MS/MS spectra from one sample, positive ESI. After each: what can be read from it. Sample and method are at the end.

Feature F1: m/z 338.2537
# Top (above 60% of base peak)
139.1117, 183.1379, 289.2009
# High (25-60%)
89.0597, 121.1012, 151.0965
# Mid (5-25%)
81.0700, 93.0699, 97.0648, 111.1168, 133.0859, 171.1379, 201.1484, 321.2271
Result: Likely formula C16H32O6 ([M+NH4]+, ion C16H36NO6+). Likely class: Fatty Acyls. RT 8.0 min.
Peak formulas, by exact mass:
321.2271 C16H33O6+ loss of NH3
289.2009 C15H29O5+ loss of CH7NO
183.1379 C11H19O2+ loss of C5H17NO4
171.1379 C10H19O2+ loss of C6H17NO4
151.0965 C6H15O4+ loss of C10H21NO2
139.1117 C9H15O+ loss of C7H21NO5
133.0859 C6H13O3+
121.1012 C9H13+
111.1168 C8H15+
97.0648 C6H9O+
93.0699 C7H9+
89.0597 C4H9O2+
81.0700 C6H9+

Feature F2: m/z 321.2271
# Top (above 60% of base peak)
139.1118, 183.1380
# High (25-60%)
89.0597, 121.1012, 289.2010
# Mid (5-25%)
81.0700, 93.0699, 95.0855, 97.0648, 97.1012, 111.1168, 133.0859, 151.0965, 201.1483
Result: Likely formula C16H32O6 ([M+H]+, ion C16H33O6+). RT 8.1 min.
Peak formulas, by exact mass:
289.2010 C15H29O5+ loss of CH4O
201.1483 C11H21O3+ loss of C5H12O3
151.0965 C6H15O4+ loss of C10H18O2
139.1118 C9H15O+ loss of C7H18O5
133.0859 C6H13O3+ loss of C10H20O3
121.1012 C9H13+
111.1168 C8H15+
97.1012 C7H13+
97.0648 C6H9O+
95.0855 C7H11+
93.0699 C7H9+
89.0597 C4H9O2+
81.0700 C6H9+

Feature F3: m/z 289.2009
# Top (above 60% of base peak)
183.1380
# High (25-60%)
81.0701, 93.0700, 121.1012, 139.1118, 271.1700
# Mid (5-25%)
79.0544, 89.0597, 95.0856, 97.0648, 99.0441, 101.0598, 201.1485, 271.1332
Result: The ion is C15H29O5+. Likely class: Fatty Acyls. Possibly formed in the source. RT 8.1 min.
Peak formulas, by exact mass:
201.1485 C11H21O3+ loss of C4H8O2
183.1380 C11H19O2+ loss of C4H10O3
139.1118 C9H15O+ loss of C6H14O4
121.1012 C9H13+ loss of C6H16O5
101.0598 C5H9O2+ loss of C10H20O3
99.0441 C5H7O2+ loss of C10H22O3
97.0648 C6H9O+ loss of C9H20O4
95.0856 C7H11+ loss of C8H18O5
93.0700 C7H9+ loss of C8H20O5
89.0597 C4H9O2+
81.0701 C6H9+
79.0544 C6H7+

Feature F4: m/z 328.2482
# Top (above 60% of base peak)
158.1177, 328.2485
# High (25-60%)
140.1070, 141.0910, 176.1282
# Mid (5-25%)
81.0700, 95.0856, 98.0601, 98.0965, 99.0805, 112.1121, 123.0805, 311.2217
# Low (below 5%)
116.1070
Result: Level 3: C18H33NO4 | [M+H]+ | CC(C)CC1NC(=O)CCCCCCCC(C)OC(=O)CC1O or isomer. RT 8.1 min.
Peak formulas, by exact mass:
328.2485 C18H34NO4+ (precursor)
176.1282 C8H18NO3+ loss of C10H16O
158.1177 C8H16NO2+ loss of C10H18O2
140.1070 C8H14NO+ loss of C10H20O3
123.0805 C8H11O+
116.1070 C6H14NO+
112.1121 C7H14N+

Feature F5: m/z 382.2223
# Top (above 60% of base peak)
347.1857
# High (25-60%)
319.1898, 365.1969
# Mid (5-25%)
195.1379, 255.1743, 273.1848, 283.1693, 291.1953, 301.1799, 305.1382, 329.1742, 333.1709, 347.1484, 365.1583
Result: Likely formula C20H28O6 ([M+NH4]+, ion C20H32NO6+). RT 8.1 min.
Peak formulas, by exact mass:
365.1969 C20H29O6+ loss of NH3
347.1857 C20H27O5+ loss of H2O + NH3
329.1742 C20H25O4+ loss of 2 H2O + NH3
319.1898 C19H27O4+ loss of CH5NO2
305.1382 C17H21O5+ loss of C3H11NO
301.1799 C19H25O3+ loss of CH7NO3
291.1953 C18H27O3+ loss of C2H5NO3
283.1693 C19H23O2+ loss of CH9NO4
273.1848 C18H25O2+ loss of C2H7NO4
255.1743 C18H23O+ loss of C2H9NO5
195.1379 C12H19O2+ loss of C8H13NO4

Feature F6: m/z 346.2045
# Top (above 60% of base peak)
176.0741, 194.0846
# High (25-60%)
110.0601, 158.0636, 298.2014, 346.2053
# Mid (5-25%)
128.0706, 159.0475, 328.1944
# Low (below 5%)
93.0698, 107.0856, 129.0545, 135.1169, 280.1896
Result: Tentative composition C17H32NO4S+. RT 8.1 min.
Peak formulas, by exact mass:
346.2053 C17H32NO4S+ (precursor)
328.1944 C17H30NO3S+ loss of H2O
298.2014 C16H28NO4+ loss of CH4S
194.0846 C7H16NO3S+ loss of C10H16O
176.0741 C7H14NO2S+ loss of C10H18O2
159.0475 C7H11O2S+ loss of C10H21NO2
158.0636 C7H12NOS+ loss of C10H20O3
135.1169 C10H15+
129.0545 C6H9O3+
128.0706 C6H10NO2+
110.0601 C6H8NO+

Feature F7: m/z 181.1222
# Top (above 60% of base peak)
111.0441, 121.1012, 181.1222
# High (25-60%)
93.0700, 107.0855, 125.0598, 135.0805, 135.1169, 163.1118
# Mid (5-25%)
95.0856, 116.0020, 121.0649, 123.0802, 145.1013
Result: The ion is C11H17O2+. RT 8.1 min.
Peak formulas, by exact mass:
181.1222 C11H17O2+ (precursor)
163.1118 C11H15O+ loss of H2O
145.1013 C11H13+ loss of 2 H2O
135.1169 C10H15+ loss of CH2O2
135.0805 C9H11O+ loss of C2H6O
125.0598 C7H9O2+ loss of C4H8
123.0802 C8H11O+ loss of C3H6O
121.1012 C9H13+ loss of C2H4O2
121.0649 C8H9O+ loss of C3H8O
111.0441 C6H7O2+ loss of C5H10
107.0855 C8H11+ loss of C3H6O2
95.0856 C7H11+ loss of C4H6O2
93.0700 C7H9+ loss of C4H8O2

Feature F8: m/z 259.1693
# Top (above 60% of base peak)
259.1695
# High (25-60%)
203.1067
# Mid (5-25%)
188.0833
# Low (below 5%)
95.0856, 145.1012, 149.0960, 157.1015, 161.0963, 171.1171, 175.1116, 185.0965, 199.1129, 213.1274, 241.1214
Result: The ion is C17H23O2+. RT 8.1 min.
Peak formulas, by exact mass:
259.1695 C17H23O2+ (precursor)
203.1067 C13H15O2+ loss of C4H8
188.0833 C12H12O2+•
175.1116 C12H15O+ loss of C5H8O
171.1171 C13H15+ loss of C4H8O2
161.0963 C11H13O+ loss of C6H10O
157.1015 C12H13+ loss of C5H10O2

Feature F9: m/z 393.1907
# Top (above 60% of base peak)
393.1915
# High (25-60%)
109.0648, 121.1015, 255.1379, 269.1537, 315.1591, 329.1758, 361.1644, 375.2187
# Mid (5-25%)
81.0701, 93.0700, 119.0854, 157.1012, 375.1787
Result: Likely formula C21H28O7 ([M+H]+, ion C21H29O7+). Likely class: Prenol lipids. RT 8.1 min.
Peak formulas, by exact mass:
393.1915 C21H29O7+ (precursor)
361.1644 C20H25O6+ loss of CH4O
329.1758 C20H25O4+ loss of CH2O2 + H2O
315.1591 C19H23O4+ loss of C2H6O3
269.1537 C18H21O2+ loss of C3H8O5
255.1379 C17H19O2+ loss of C4H10O5
157.1012 C12H13+
121.1015 C9H13+
119.0854 C9H11+
109.0648 C7H9O+
93.0700 C7H9+
81.0701 C6H9+

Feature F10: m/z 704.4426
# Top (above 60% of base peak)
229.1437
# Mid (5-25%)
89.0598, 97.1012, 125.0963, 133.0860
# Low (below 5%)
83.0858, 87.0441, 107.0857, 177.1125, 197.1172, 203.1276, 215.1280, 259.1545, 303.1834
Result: Likely formula C32H62O15 ([M+NH4]+, ion C32H66NO15+). Likely class: Fatty Acyls. RT 8.1 min.
Peak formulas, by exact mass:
229.1437 C12H21O4+
133.0860 C6H13O3+
125.0963 C8H13O+
97.1012 C7H13+
89.0598 C4H9O2+
Structure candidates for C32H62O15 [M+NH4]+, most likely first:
COC(=O)CCCCCCCC(=O)OCCOCCOCCOCCOCCOCCOCCOCCOCCOCCOCCO (in silico) 0.16
not listed 0.84

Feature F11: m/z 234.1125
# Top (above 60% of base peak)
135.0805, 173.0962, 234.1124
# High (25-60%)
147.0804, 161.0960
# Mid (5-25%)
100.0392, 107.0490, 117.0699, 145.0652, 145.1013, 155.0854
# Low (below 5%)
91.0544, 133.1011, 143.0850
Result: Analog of Metaxalone (Cc1cc(C)cc(OCC2CNC(=O)O2)c1); mass difference +12.0000, +C. Formula C13H15NO3, [M+H]+. The scaffold is a hypothesis. RT 8.2 min.
Peak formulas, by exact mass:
234.1124 C13H16NO3+ (precursor)
173.0962 C12H13O+ loss of CH3NO2
161.0960 C11H13O+ loss of C2H3NO2
155.0854 C12H11+ loss of CH5NO3
147.0804 C10H11O+ loss of C3H5NO2
145.1013 C11H13+ loss of C2H3NO3
145.0652 C10H9O+ loss of C3H7NO2
143.0850 C11H11+ loss of C2H5NO3
135.0805 C9H11O+ loss of C4H5NO2
133.1011 C10H13+ loss of C3H3NO3
117.0699 C9H9+ loss of C4H7NO3
107.0490 C7H7O+ loss of C6H9NO2
100.0392 C4H6NO2+ loss of C9H10O
91.0544 C7H7+ loss of C6H9NO3

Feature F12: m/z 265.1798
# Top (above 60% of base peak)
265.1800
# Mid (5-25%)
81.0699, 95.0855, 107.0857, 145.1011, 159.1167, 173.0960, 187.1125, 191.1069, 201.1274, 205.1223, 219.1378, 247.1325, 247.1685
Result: The ion is C16H25O3+. RT 8.2 min.
Peak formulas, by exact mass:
265.1800 C16H25O3+ (precursor)
247.1685 C16H23O2+ loss of H2O
219.1378 C14H19O2+ loss of C2H6O
205.1223 C13H17O2+ loss of C3H8O
201.1274 C14H17O+ loss of C2H8O2
191.1069 C12H15O2+ loss of C4H10O
187.1125 C13H15O+ loss of C3H10O2
159.1167 C12H15+ loss of C4H10O3
145.1011 C11H13+ loss of C5H12O3
107.0857 C8H11+ loss of C8H14O3
95.0855 C7H11+ loss of C9H14O3
81.0699 C6H9+ loss of C10H16O3

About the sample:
Source given for the study: environmental samples
Mass spectrometer: Q Exactive
Preparation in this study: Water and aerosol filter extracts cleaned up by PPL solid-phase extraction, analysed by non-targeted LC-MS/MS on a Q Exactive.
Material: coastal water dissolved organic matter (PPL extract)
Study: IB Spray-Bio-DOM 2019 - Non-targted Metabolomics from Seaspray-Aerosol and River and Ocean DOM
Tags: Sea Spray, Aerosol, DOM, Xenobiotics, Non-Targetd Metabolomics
